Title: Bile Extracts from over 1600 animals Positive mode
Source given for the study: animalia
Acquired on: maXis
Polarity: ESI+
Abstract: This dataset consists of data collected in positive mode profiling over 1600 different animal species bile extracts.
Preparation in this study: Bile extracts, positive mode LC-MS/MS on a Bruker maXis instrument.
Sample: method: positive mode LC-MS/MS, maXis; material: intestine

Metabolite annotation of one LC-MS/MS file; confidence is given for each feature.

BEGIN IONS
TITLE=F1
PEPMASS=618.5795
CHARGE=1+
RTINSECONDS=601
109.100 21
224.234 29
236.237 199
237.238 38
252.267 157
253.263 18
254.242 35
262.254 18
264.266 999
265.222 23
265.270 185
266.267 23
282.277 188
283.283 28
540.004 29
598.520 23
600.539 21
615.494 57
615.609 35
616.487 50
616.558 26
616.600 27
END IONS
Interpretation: [M+H]+ of Cer 18:1;O2/22:2, C40H75NO3 (rule-based lipid annotation).
Assigned peaks: 236.237 = C16H30N+ | 252.267 = C17H34N+ | 264.266 = C18H34N+ | 282.277 = C18H36NO+

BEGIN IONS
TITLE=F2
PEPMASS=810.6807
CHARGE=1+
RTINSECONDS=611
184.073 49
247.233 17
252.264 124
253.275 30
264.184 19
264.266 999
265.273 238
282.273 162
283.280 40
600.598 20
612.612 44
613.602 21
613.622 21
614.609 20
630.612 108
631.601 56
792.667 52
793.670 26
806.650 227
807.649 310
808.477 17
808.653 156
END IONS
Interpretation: Fragments are those of a hexosylceramide. Mass fits HexCer 18:1;O2/24:1, C48H91NO8, as [M+H]+.
Assigned peaks: 264.266 = C18H34N+ | 630.612 = C42H80NO2+ (loss of C6H12O6) | 631.601 = C42H79O3+ (loss of C6H13NO5) | 792.667 = C48H90NO7+ (loss of H2O)

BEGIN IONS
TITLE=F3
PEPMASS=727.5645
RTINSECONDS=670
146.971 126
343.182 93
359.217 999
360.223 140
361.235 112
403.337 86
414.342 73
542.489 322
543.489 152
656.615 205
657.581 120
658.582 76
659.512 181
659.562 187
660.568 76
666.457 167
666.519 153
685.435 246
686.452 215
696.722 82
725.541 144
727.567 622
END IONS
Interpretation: Not annotated.

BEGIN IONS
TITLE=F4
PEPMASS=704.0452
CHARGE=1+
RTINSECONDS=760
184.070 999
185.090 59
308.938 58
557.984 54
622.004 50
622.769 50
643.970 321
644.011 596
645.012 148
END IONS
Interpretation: C18H21F3N3O23+ fits the precursor and fragments; [M+H]+ of C18H20F3N3O23. Structure not assigned.
